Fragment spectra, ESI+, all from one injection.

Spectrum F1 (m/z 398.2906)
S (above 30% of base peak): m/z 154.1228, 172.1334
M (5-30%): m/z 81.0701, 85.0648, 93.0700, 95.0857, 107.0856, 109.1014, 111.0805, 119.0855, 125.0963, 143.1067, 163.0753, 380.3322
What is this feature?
C22H40NO5+; most likely C22H39NO5 as [M+H]+. No structure assigned. Estimated probability 0.90. Elutes at 9.9 min.
Peak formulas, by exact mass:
172.1334 C9H18NO2+
163.0753 C10H11O2+
154.1228 C9H16NO+
143.1067 C8H15O2+
125.0963 C8H13O+
119.0855 C9H11+
111.0805 C7H11O+
109.1014 C8H13+
107.0856 C8H11+
95.0857 C7H11+
93.0700 C7H9+
85.0648 C5H9O+
81.0701 C6H9+

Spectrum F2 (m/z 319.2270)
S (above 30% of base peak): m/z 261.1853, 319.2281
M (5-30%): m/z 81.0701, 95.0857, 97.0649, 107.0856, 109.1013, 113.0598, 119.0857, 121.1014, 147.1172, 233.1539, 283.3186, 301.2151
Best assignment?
Composition C20H31O3+; not identified further. Estimated probability 1.00. Elutes at 10.0 min.
Peak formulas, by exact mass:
319.2281 precursor
261.1853 C17H25O2+
233.1539 C15H21O2+
147.1172 C11H15+
121.1014 C9H13+
119.0857 C9H11+
113.0598 C6H9O2+
109.1013 C8H13+
107.0856 C8H11+
97.0649 C6H9O+
95.0857 C7H11+
81.0701 C6H9+

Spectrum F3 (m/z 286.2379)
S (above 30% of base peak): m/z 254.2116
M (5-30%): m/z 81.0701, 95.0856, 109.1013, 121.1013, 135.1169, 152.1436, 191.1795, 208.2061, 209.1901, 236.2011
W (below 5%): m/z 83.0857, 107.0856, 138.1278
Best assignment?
Composition C16H32NO3+; not identified further. Estimated probability 1.00. Elutes at 10.0 min.
Peak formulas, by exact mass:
254.2116 C15H28NO2+
236.2011 C15H26NO+
209.1901 C14H25O+
208.2061 C14H26N+
191.1795 C14H23+
152.1436 C10H18N+
135.1169 C10H15+
121.1013 C9H13+
109.1013 C8H13+
107.0856 C8H11+
95.0856 C7H11+
81.0701 C6H9+

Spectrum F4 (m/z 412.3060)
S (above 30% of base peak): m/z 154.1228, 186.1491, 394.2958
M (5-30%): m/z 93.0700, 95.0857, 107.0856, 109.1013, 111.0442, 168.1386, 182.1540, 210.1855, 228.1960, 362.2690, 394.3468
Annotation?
C23H42NO5+; most likely C23H41NO5 as [M+H]+. No structure assigned. Estimated probability 0.95. Elutes at 10.1 min.
Peak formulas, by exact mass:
394.2958 C23H40NO4+
362.2690 C22H36NO3+
228.1960 C13H26NO2+
210.1855 C13H24NO+
186.1491 C10H20NO2+
182.1540 C11H20NO+
168.1386 C10H18NO+
154.1228 C9H16NO+
111.0442 C6H7O2+
109.1013 C8H13+
107.0856 C8H11+
95.0857 C7H11+
93.0700 C7H9+

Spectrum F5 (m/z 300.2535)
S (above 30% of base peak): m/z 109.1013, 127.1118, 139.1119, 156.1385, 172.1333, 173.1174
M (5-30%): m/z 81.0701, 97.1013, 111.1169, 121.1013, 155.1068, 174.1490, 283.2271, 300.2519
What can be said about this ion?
Composition C17H34NO3+; not identified further. Estimated probability 0.99. Elutes at 10.1 min.
Peak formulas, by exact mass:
300.2519 precursor
283.2271 C17H31O3+
174.1490 C9H20NO2+
173.1174 C9H17O3+
172.1333 C9H18NO2+
156.1385 C9H18NO+
155.1068 C9H15O2+
139.1119 C9H15O+
127.1118 C8H15O+
121.1013 C9H13+
111.1169 C8H15+
109.1013 C8H13+
97.1013 C7H13+
81.0701 C6H9+

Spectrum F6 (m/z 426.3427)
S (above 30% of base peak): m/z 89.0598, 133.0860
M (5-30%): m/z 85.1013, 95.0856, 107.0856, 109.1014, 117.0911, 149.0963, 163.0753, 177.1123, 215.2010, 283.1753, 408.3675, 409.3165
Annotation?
C21H48NO7+; most likely C21H44O7 as [M+NH4]+. No structure assigned. Estimated probability 0.97. Elutes at 10.1 min.
Possible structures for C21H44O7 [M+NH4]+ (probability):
CCCCCCCCCOCCOCCOCCOCCOCCOCCO: 49%
something else: 51%
Peak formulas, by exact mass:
409.3165 C21H45O7+
283.1753 C12H27O7+
215.2010 C13H27O2+
177.1123 C8H17O4+
163.0753 C10H11O2+
149.0963 C10H13O+
133.0860 C6H13O3+
117.0911 C6H13O2+
109.1014 C8H13+
107.0856 C8H11+
95.0856 C7H11+
89.0598 C4H9O2+
85.1013 C6H13+

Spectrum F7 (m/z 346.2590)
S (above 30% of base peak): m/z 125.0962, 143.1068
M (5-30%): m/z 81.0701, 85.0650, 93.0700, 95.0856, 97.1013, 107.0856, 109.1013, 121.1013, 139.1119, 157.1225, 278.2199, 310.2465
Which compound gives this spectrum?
C18H36NO5+; most likely C18H32O5 as [M+NH4]+. No structure assigned. Estimated probability 0.96. Elutes at 10.1 min.
Peak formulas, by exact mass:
157.1225 C9H17O2+
143.1068 C8H15O2+
139.1119 C9H15O+
125.0962 C8H13O+
121.1013 C9H13+
109.1013 C8H13+
107.0856 C8H11+
97.1013 C7H13+
95.0856 C7H11+
93.0700 C7H9+
85.0650 C5H9O+
81.0701 C6H9+

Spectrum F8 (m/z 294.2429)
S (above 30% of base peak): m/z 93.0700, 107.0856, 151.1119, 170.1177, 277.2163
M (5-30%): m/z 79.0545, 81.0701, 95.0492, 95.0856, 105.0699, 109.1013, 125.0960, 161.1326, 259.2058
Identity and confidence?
Composition C18H32NO2+; not identified further. Estimated probability 0.93. Elutes at 10.2 min.
Peak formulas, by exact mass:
277.2163 C18H29O2+
259.2058 C18H27O+
170.1177 C9H16NO2+
161.1326 C12H17+
151.1119 C10H15O+
125.0960 C8H13O+
109.1013 C8H13+
107.0856 C8H11+
105.0699 C8H9+
95.0856 C7H11+
95.0492 C6H7O+
93.0700 C7H9+
81.0701 C6H9+
79.0545 C6H7+

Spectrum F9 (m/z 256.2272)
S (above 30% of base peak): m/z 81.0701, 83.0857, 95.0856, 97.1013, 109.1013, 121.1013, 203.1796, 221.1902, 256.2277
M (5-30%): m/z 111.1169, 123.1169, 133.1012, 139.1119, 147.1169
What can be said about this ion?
Composition C15H30NO2+; not identified further. Estimated probability 0.99. Elutes at 10.2 min.
Peak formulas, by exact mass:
256.2277 precursor
221.1902 C15H25O+
203.1796 C15H23+
139.1119 C9H15O+
133.1012 C10H13+
123.1169 C9H15+
121.1013 C9H13+
111.1169 C8H15+
109.1013 C8H13+
97.1013 C7H13+
95.0856 C7H11+
83.0857 C6H11+
81.0701 C6H9+

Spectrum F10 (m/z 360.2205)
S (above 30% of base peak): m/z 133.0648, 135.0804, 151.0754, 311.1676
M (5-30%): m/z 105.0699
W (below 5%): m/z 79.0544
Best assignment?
C18H34NO4S+; most likely C18H30O4S as [M+NH4]+. No structure assigned. Estimated probability 0.84. Elutes at 10.2 min.
Peak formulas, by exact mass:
311.1676 C17H27O3S+
151.0754 C9H11O2+
135.0804 C9H11O+
133.0648 C9H9O+
105.0699 C8H9+

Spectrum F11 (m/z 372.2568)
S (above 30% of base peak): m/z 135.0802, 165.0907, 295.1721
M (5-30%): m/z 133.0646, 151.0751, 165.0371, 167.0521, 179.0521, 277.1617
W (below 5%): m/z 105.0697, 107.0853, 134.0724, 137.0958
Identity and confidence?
Best ion formula, uncertain: C20H38NO3S+. Estimated probability 0.55. Elutes at 10.3 min.
Peak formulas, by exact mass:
295.1721 C17H27O2S+
277.1617 C17H25OS+
179.0521 C10H11OS+
167.0521 C9H11OS+
165.0907 C10H13O2+
165.0371 C9H9OS+
151.0751 C9H11O2+
135.0802 C9H11O+
133.0646 C9H9O+

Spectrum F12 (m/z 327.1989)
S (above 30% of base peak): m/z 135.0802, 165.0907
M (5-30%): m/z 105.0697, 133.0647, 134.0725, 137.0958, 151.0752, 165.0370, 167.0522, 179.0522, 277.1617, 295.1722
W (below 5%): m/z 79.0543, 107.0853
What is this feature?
Composition C18H31O3S+; not identified further. Estimated probability 0.92. Elutes at 10.3 min.
Peak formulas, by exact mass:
295.1722 C17H27O2S+
277.1617 C17H25OS+
179.0522 C10H11OS+
167.0522 C9H11OS+
165.0907 C10H13O2+
165.0370 C9H9OS+
151.0752 C9H11O2+
137.0958 C9H13O+
135.0802 C9H11O+
133.0647 C9H9O+
107.0853 C8H11+
105.0697 C8H9+

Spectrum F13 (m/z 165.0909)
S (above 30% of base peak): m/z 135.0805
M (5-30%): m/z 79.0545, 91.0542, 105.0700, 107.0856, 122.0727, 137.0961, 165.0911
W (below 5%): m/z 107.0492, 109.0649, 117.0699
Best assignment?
Composition C10H13O2+; not identified further. Estimated probability 1.00. Co-elutes with F11, which gives this ion as a fragment: possibly formed in the source. Elutes at 10.3 min.
Peak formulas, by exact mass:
165.0911 precursor
137.0961 C9H13O+
135.0805 C9H11O+
107.0856 C8H11+
105.0700 C8H9+
91.0542 C7H7+
79.0545 C6H7+

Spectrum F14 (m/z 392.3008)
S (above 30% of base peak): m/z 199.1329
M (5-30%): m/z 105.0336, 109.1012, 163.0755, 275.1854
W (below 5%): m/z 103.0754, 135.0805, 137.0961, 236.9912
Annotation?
Best ion formula, uncertain: C20H42NO6+. Estimated probability 0.85. Elutes at 10.4 min.
Peak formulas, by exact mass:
275.1854 C14H27O5+
199.1329 C11H19O3+
163.0755 C10H11O2+
109.1012 C8H13+
105.0336 C7H5O+

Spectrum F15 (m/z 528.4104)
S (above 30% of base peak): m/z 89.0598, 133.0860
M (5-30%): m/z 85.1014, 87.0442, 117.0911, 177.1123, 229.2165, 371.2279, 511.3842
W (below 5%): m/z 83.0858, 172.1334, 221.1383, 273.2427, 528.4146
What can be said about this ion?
C26H58NO9+; most likely C26H54O9 as [M+NH4]+. No structure assigned. Estimated probability 1.00. Elutes at 10.4 min.
Possible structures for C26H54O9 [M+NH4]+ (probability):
CCCCCCCCCCOCCOCCOCCOCCOCCOCCOCCOCCO: 46%
CC(C)CCCCCCCOCCOCCOCCOCCOCCOCCOCCOCCO: 5%
something else: 49%
Peak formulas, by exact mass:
528.4146 precursor
511.3842 C26H55O9+
371.2279 C16H35O9+
273.2427 C16H33O3+
229.2165 C14H29O2+
177.1123 C8H17O4+
133.0860 C6H13O3+
117.0911 C6H13O2+
89.0598 C4H9O2+
87.0442 C4H7O2+
85.1014 C6H13+

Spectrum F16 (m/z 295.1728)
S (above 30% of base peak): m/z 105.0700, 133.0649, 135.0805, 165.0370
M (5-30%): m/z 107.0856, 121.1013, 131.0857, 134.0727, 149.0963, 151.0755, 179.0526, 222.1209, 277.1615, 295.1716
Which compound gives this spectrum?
Composition C17H27O2S+; not identified further. Estimated probability 0.91. Elutes at 10.4 min.
Peak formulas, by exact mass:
295.1716 precursor
277.1615 C17H25OS+
179.0526 C10H11OS+
165.0370 C9H9OS+
151.0755 C9H11O2+
149.0963 C10H13O+
135.0805 C9H11O+
134.0727 C9H10O+•
133.0649 C9H9O+
131.0857 C10H11+
121.1013 C9H13+
107.0856 C8H11+
105.0700 C8H9+

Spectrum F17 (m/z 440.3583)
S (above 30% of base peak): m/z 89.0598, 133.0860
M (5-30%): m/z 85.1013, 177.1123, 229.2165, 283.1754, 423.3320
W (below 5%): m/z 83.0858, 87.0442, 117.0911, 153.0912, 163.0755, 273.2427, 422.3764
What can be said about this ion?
C22H50NO7+; most likely C22H46O7 as [M+NH4]+. No structure assigned. Class: Organooxygen compounds. Estimated probability 0.99. Elutes at 10.4 min.
Possible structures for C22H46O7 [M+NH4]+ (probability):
CCCCCCCCCCOCCOCCOCCOCCOCCOCCO: 45%
CC(C)CCCCCCCOCCOCCOCCOCCOCCOCCO: 6%
something else: 49%
Peak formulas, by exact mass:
423.3320 C22H47O7+
283.1754 C12H27O7+
229.2165 C14H29O2+
177.1123 C8H17O4+
133.0860 C6H13O3+
89.0598 C4H9O2+
85.1013 C6H13+

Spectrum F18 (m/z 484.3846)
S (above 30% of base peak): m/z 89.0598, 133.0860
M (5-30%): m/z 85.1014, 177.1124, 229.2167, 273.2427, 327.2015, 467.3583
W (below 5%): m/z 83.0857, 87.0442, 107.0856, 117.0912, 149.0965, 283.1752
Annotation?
C24H54NO8+; most likely C24H50O8 as [M+NH4]+. No structure assigned. Class: Organooxygen compounds. Estimated probability 0.99. Elutes at 10.4 min.
Possible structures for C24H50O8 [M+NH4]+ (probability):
CCCCCCCCCCOCCOCCOCCOCCOCCOCCOCCO: 50%
something else: 50%
Peak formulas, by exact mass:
467.3583 C24H51O8+
327.2015 C14H31O8+
229.2167 C14H29O2+
177.1124 C8H17O4+
133.0860 C6H13O3+
117.0912 C6H13O2+
89.0598 C4H9O2+
87.0442 C4H7O2+
85.1014 C6H13+

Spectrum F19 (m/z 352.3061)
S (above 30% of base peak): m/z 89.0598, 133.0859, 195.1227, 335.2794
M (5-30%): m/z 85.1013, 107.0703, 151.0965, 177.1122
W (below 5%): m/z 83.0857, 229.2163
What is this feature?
C18H42NO5+; most likely C18H38O5 as [M+NH4]+. No structure assigned. Estimated probability 0.99. Elutes at 10.4 min.
Possible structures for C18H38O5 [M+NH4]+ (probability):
2-[2-[2-(2-decoxyethoxy)ethoxy]ethoxy]ethanol, CCCCCCCCCCOCCOCCOCCOCCO: 37%
2-[2-[2-[2-(8-methylnonoxy)ethoxy]ethoxy]ethoxy]ethanol, CC(C)CCCCCCCOCCOCCOCCOCCO: 5%
something else: 58%
Peak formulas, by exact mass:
335.2794 C18H39O5+
195.1227 C8H19O5+
151.0965 C6H15O4+
107.0703 C4H11O3+
85.1013 C6H13+

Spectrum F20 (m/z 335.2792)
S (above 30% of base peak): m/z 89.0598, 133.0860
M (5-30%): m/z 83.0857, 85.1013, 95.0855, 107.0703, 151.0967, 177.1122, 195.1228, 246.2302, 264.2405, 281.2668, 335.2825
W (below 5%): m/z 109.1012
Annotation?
C18H39O5+; most likely C18H38O5 as [M+H]+. No structure assigned. Class: Organooxygen compounds. Estimated probability 0.98. Elutes at 10.5 min.
Possible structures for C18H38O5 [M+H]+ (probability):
2-[2-[2-(2-decoxyethoxy)ethoxy]ethoxy]ethanol, CCCCCCCCCCOCCOCCOCCOCCO: 30%
2-[2-[2-[2-(3-methylnonoxy)ethoxy]ethoxy]ethoxy]ethanol, CCCCCCC(C)CCOCCOCCOCCOCCO: 7%
2-[2-[2-[2-(8-methylnonoxy)ethoxy]ethoxy]ethoxy]ethanol, CC(C)CCCCCCCOCCOCCOCCOCCO: 6%
2-[2-[2-[2-(7-methylnonoxy)ethoxy]ethoxy]ethoxy]ethanol, CCC(C)CCCCCCOCCOCCOCCOCCO: 3%
something else: 54%
Peak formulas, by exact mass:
335.2825 precursor
195.1228 C8H19O5+
151.0967 C6H15O4+
109.1012 C8H13+
107.0703 C4H11O3+
95.0855 C7H11+
85.1013 C6H13+
83.0857 C6H11+

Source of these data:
Source given for the study: environmental samples
Instrument: Q Exactive
Study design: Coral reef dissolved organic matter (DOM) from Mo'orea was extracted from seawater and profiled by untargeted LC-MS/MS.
Setting: coral reef, Mo'orea
Material: seawater DOM (PPL extract)
Method: Q Exactive LC-MS/MS, PPL extract
Title: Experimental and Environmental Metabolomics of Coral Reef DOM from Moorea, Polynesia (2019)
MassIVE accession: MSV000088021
